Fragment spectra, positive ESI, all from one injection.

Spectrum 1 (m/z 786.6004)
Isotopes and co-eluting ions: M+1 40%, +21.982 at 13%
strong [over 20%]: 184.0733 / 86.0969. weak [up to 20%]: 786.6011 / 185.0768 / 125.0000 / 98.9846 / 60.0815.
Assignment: phosphatidylcholine; PC 36:2; C44H84NO8P; [M+H]+. Retention time: 693 s. Energy setting: 40.
Peak assignments: 86.0969 C5H12N+; 125.0000 C2H6O4P+; 184.0733 C5H15NO4P+; 786.6011 precursor

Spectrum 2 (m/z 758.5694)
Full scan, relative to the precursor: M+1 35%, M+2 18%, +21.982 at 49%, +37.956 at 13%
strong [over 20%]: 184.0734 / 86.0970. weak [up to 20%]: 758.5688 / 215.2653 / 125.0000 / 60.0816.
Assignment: Fragments are those of a phosphatidylcholine. Mass fits PC 34:2, C42H80NO8P, as [M+H]+. Retention time: 710 s. Energy setting: 40.
Peak assignments: 86.0970 C5H12N+; 125.0000 C2H6O4P+; 184.0734 C5H15NO4P+; 758.5688 precursor

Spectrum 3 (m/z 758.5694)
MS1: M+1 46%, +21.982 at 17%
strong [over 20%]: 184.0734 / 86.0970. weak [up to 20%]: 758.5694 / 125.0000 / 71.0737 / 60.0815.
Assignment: phosphatidylcholine; PC 34:2; C42H80NO8P; [M+H]+. Retention time: 700 s. Energy setting: 40.
Peak assignments: 86.0970 C5H12N+; 125.0000 C2H6O4P+; 184.0734 C5H15NO4P+; 758.5694 precursor

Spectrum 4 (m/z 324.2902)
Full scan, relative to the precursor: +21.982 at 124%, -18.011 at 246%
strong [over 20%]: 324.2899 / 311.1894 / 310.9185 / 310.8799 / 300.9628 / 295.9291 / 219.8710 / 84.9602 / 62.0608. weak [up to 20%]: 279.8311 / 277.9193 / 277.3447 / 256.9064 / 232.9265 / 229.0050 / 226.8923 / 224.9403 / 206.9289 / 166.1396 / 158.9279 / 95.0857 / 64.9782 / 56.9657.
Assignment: Level 3: NAE 18:2 | C20H37NO2 | [M+H]+. Retention time: 720 s. Energy setting: 40.
Peak assignments: 62.0608 C2H8NO+; 95.0857 C7H11+; 324.2899 precursor

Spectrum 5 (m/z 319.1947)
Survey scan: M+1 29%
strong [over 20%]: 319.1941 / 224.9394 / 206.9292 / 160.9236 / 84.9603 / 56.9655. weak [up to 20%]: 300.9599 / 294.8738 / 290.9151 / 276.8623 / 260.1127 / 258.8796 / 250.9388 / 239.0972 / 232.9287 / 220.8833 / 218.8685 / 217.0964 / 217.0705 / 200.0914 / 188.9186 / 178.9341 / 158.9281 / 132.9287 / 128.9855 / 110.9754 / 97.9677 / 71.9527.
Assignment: No annotation. Retention time: 714 s. Energy setting: 40.

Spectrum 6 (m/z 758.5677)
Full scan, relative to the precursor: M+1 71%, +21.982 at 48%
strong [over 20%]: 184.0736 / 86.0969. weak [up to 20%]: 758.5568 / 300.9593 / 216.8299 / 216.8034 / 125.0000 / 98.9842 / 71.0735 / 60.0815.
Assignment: [M+H]+ of PC 34:2, C42H80NO8P (rule-based lipid annotation). Retention time: 720 s. Energy setting: 40.
Peak assignments: 86.0969 C5H12N+; 125.0000 C2H6O4P+; 184.0736 C5H15NO4P+

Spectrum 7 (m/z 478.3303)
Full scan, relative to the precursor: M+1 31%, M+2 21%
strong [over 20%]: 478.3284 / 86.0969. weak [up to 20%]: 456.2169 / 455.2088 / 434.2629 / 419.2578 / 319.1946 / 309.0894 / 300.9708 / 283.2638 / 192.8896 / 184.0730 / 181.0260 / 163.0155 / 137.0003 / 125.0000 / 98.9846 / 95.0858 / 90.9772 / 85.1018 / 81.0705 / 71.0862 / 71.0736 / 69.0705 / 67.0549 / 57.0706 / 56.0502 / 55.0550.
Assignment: [M+H-H2O]+ of LPC 16:0, C24H50NO7P. (p = 0.91). Retention time: 686 s. Energy setting: 40.
Peak assignments: 55.0550 C4H7+; 57.0706 C4H9+; 71.0862 C5H11+; 81.0705 C6H9+; 86.0969 C5H12N+; 95.0858 C7H11+; 98.9846 H4O4P+; 125.0000 C2H6O4P+; 163.0155 C5H8O4P+; 181.0260 C5H10O5P+; 184.0730 C5H15NO4P+; 419.2578 C21H40O6P+ (loss of C3H9N); 478.3284 precursor

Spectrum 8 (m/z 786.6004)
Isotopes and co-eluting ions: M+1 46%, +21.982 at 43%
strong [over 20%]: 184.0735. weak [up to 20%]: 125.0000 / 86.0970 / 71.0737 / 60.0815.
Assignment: phosphatidylcholine; PC 36:2; C44H84NO8P; [M+H]+. Sum composition; the individual chains are not resolved. Retention time: 683 s. Energy setting: 40.
Peak assignments: 86.0970 C5H12N+; 125.0000 C2H6O4P+; 184.0735 C5H15NO4P+

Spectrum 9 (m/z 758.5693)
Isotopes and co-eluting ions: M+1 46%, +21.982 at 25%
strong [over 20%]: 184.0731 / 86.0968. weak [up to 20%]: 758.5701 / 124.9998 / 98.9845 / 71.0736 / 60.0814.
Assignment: Level 3: PC 34:2 | C42H80NO8P | [M+H]+. Only the total of carbons and double bonds is known. Retention time: 689 s. Energy setting: 40.
Peak assignments: 60.0814 C3H10N+; 86.0968 C5H12N+; 124.9998 C2H6O4P+; 184.0731 C5H15NO4P+; 758.5701 precursor

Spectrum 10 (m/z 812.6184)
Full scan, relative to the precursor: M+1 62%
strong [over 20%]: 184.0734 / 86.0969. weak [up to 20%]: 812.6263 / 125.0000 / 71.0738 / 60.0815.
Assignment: [M+H]+ of PC 38:3, C46H86NO8P (rule-based lipid annotation). Retention time: 699 s. Energy setting: 40.
Peak assignments: 86.0969 C5H12N+; 125.0000 C2H6O4P+; 184.0734 C5H15NO4P+; 812.6263 precursor

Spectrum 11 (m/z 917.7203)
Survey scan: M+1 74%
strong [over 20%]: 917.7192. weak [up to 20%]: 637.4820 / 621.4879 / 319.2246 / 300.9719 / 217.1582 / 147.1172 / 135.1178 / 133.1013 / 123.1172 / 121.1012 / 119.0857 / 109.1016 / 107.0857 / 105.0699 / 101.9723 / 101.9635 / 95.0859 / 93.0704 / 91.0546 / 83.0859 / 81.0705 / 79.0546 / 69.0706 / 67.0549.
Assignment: Ion formula probably C57H98NaO7+. Retention time: 697 s. Energy setting: 40.
Peak assignments: 67.0549 C5H7+; 69.0706 C5H9+; 79.0546 C6H7+; 81.0705 C6H9+; 83.0859 C6H11+; 91.0546 C7H7+; 93.0704 C7H9+; 95.0859 C7H11+; 105.0699 C8H9+; 107.0857 C8H11+; 109.1016 C8H13+; 119.0857 C9H11+; 121.1012 C9H13+; 123.1172 C9H15+; 133.1013 C10H13+; 135.1178 C10H15+; 147.1172 C11H15+; 319.2246 C18H32NaO3+; 637.4820 C39H66NaO5+; 917.7192 precursor

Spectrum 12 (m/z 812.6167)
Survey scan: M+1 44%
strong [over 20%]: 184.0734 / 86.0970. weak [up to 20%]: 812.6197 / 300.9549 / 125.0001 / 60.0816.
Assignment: phosphatidylcholine; PC 38:3; C46H86NO8P; [M+H]+. Retention time: 700 s. Energy setting: 40.
Peak assignments: 86.0970 C5H12N+; 125.0001 C2H6O4P+; 184.0734 C5H15NO4P+; 812.6197 precursor

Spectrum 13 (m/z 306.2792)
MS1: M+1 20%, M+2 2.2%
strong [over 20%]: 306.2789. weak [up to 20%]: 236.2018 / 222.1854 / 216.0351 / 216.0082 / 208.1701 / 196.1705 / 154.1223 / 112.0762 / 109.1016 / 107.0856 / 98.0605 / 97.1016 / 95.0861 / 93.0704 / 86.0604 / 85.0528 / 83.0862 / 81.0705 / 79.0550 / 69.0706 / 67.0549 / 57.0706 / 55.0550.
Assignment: Ion formula C20H36NO+; adduct and structure open. May be an in-source fragment. (p = 0.99). Retention time: 685 s. Energy setting: 40.
Peak assignments: 55.0550 C4H7+; 57.0706 C4H9+; 67.0549 C5H7+; 69.0706 C5H9+; 79.0550 C6H7+; 81.0705 C6H9+; 83.0862 C6H11+; 86.0604 C4H8NO+; 93.0704 C7H9+; 95.0861 C7H11+; 97.1016 C7H13+; 98.0605 C5H8NO+; 107.0856 C8H11+; 109.1016 C8H13+; 112.0762 C6H10NO+; 154.1223 C9H16NO+; 196.1705 C12H22NO+; 208.1701 C13H22NO+ (loss of C7H14); 222.1854 C14H24NO+ (loss of C6H12); 236.2018 C15H26NO+ (loss of C5H10); 306.2789 precursor

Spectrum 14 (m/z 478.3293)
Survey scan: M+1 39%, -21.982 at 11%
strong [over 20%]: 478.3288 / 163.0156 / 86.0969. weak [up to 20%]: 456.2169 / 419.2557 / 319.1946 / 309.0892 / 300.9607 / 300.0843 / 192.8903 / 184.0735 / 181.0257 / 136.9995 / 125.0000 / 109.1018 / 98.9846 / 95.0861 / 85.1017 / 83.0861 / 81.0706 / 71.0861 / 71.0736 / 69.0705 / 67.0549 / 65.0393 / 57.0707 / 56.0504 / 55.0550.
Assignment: Ion formula C24H49NO6P+; adduct and structure open. (p = 0.98). Retention time: 687 s. Energy setting: 40.
Peak assignments: 55.0550 C4H7+; 57.0707 C4H9+; 67.0549 C5H7+; 71.0861 C5H11+; 81.0706 C6H9+; 85.1017 C6H13+; 86.0969 C5H12N+; 95.0861 C7H11+; 98.9846 H4O4P+; 125.0000 C2H6O4P+; 163.0156 C5H8O4P+; 181.0257 C5H10O5P+; 184.0735 C5H15NO4P+; 419.2557 C21H40O6P+ (loss of C3H9N); 478.3288 precursor

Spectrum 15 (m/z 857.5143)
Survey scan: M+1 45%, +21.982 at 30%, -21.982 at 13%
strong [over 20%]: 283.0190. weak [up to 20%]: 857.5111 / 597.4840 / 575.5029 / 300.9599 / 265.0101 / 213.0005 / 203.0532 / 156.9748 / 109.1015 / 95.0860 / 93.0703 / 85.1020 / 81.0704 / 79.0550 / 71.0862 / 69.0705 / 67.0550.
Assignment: Likely formula C43H79O13P ([M+Na]+, ion C43H79NaO13P+). (p = 0.97). Retention time: 690 s. Energy setting: 40.
Peak assignments: 67.0550 C5H7+; 81.0704 C6H9+; 95.0860 C7H11+; 203.0532 C6H12NaO6+; 283.0190 C6H13NaO9P+; 575.5029 C35H68NaO4+; 857.5111 precursor

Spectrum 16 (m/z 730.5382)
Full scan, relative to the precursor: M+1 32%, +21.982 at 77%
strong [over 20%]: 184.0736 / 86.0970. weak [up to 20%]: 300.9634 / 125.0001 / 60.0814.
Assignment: Level 3: PC 32:2 | C40H76NO8P | [M+H]+. Retention time: 686 s. Energy setting: 40.
Peak assignments: 86.0970 C5H12N+; 125.0001 C2H6O4P+; 184.0736 C5H15NO4P+

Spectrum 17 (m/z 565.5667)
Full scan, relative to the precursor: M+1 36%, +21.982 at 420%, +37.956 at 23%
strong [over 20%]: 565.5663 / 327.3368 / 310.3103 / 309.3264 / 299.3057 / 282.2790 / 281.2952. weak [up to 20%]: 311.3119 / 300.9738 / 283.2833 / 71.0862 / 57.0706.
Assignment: Likely formula C36H72N2O2 ([M+H]+, ion C36H73N2O2+). Likely class: Fatty Acyls. (p = 0.99). Retention time: 688 s. Energy setting: 40.
Peak assignments: 57.0706 C4H9+; 281.2952 C18H37N2+; 282.2790 C18H36NO+; 299.3057 C18H39N2O+; 309.3264 C20H41N2+; 310.3103 C20H40NO+; 327.3368 C20H43N2O+; 565.5663 precursor
Possible structures for C36H72N2O2 [M+H]+ (probability): N-[2-(hexadecanoylamino)ethyl]octadecanamide, CCCCCCCCCCCCCCCCCC(=O)NCCNC(=O)CCCCCCCCCCCCCCC (0.55); not listed (0.45)

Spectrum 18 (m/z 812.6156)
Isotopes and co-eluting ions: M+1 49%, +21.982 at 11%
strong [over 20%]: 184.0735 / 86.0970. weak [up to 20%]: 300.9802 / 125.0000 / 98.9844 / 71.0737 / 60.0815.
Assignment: Fragments are those of a phosphatidylcholine. Mass fits PC 38:3, C46H86NO8P, as [M+H]+. Retention time: 689 s. Energy setting: 40.
Peak assignments: 86.0970 C5H12N+; 125.0000 C2H6O4P+; 184.0735 C5H15NO4P+

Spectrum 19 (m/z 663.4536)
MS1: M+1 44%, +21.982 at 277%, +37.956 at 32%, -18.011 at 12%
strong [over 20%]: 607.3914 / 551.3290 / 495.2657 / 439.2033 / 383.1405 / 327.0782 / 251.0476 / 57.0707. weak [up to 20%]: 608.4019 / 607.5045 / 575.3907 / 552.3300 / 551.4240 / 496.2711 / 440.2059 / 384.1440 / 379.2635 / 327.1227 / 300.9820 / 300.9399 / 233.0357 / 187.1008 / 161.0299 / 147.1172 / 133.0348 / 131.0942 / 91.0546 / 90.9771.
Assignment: Level 3: C42H63O4P | [M+H]+ | Tris(2,4-di-tert-butylphenyl)phosphate or isomer | CC(C)(C)c1ccc(OP(=O)(Oc2ccc(C(C)(C)C)cc2C(C)(C)C)Oc2ccc(C(C)(C)C)cc2C(C)(C)C)c(C(C)(C)C)c1. Retention time: 688 s. Energy setting: 40.
Peak assignments: 327.0782 C18H16O4P+; 383.1405 C22H24O4P+; 439.2033 C26H32O4P+; 495.2657 C30H40O4P+; 551.3290 C34H48O4P+; 607.3914 C38H56O4P+ (loss of C4H8)

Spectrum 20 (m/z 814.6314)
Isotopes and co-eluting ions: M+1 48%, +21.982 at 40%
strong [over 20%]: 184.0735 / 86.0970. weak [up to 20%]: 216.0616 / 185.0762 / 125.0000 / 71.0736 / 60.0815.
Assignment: Lipid: PC 38:2 (C46H88NO8P, [M+H]+). Retention time: 684 s. Energy setting: 40.
Peak assignments: 86.0970 C5H12N+; 125.0000 C2H6O4P+; 184.0735 C5H15NO4P+

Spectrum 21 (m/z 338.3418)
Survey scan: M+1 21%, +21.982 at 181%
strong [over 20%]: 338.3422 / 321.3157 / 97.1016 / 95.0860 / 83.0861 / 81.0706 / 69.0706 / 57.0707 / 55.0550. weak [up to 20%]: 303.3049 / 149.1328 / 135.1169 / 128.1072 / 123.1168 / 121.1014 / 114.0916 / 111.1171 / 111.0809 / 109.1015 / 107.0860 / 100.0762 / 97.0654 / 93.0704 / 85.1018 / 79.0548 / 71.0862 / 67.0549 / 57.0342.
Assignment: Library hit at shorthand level: FA 22:1 amide | C22H43NO | [M+H]+. The chain is known only by its carbons and double bonds. Retention time: 689 s. Energy setting: 40.
Peak assignments: 55.0550 C4H7+; 57.0707 C4H9+; 67.0549 C5H7+; 69.0706 C5H9+; 71.0862 C5H11+; 79.0548 C6H7+; 81.0706 C6H9+; 83.0861 C6H11+; 85.1018 C6H13+; 93.0704 C7H9+; 95.0860 C7H11+; 97.0654 C6H9O+; 97.1016 C7H13+; 100.0762 C5H10NO+; 107.0860 C8H11+; 109.1015 C8H13+; 111.0809 C7H11O+; 111.1171 C8H15+; 114.0916 C6H12NO+; 121.1014 C9H13+; 123.1168 C9H15+; 128.1072 C7H14NO+; 135.1169 C10H15+; 149.1328 C11H17+; 303.3049 C22H39+ (loss of H2O + NH3); 321.3157 C22H41O+ (loss of NH3); 338.3422 precursor

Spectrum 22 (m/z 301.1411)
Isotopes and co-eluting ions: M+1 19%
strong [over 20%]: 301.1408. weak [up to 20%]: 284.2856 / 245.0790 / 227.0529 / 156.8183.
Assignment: Ion formula C16H22NaO4+; adduct and structure open. (p = 0.92). Retention time: 684 s. Energy setting: 40.
Peak assignments: 245.0790 C12H14NaO4+ (loss of C4H8); 301.1408 precursor
Possible structures for C16H22O4 [M+Na]+ (probability): Dibutyl phthalate, CCCCOC(=O)c1ccccc1C(=O)OCCCC (0.36); not listed (0.64)

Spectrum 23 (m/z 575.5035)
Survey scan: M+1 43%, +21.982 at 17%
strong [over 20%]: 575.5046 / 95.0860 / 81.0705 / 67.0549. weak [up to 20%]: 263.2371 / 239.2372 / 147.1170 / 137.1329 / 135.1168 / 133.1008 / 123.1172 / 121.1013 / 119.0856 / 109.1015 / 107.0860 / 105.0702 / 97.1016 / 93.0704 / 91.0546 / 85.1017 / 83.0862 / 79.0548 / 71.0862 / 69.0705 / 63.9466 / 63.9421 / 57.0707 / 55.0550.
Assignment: Ion formula C37H67O4+; adduct and structure open. Likely class: Glycerolipids. (p = 1.00). Retention time: 688 s. Energy setting: 40.
Peak assignments: 55.0550 C4H7+; 57.0707 C4H9+; 67.0549 C5H7+; 69.0705 C5H9+; 71.0862 C5H11+; 79.0548 C6H7+; 81.0705 C6H9+; 83.0862 C6H11+; 85.1017 C6H13+; 91.0546 C7H7+; 93.0704 C7H9+; 95.0860 C7H11+; 97.1016 C7H13+; 105.0702 C8H9+; 107.0860 C8H11+; 109.1015 C8H13+; 119.0856 C9H11+; 121.1013 C9H13+; 123.1172 C9H15+; 133.1008 C10H13+; 135.1168 C10H15+; 137.1329 C10H17+; 147.1170 C11H15+; 239.2372 C16H31O+; 263.2371 C18H31O+; 575.5046 precursor

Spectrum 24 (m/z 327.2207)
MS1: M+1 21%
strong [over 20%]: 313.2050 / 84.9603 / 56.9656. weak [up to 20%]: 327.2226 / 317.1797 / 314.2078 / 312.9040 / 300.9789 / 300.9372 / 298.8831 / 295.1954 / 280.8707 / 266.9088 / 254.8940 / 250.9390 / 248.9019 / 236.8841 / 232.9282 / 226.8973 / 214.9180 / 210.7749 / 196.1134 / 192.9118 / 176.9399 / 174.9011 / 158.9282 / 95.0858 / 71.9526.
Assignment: No confident match or formula. Retention time: 719 s. Energy setting: 40.

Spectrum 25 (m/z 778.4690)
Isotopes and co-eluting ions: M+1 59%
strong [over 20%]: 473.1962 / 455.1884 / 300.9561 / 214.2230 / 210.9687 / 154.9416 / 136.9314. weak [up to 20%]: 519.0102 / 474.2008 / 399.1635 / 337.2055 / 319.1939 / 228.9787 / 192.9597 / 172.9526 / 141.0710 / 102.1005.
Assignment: No confident match or formula. Retention time: 717 s. Energy setting: 40.

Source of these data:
Organism: Triticum aestivum
Mass spectrometer: Thermo Q Exactive HF-X Orbitrap
Extract: 80% methanol
Strain: Zhoumai 22
Material: grain
Method: positive polarity, C18
Sample metadata: chromatography: Reversed phase; Thermo Hypersil GOLD C18 (100 x 2.1mm, 1.9um); cultivar: ZM22
Dataset: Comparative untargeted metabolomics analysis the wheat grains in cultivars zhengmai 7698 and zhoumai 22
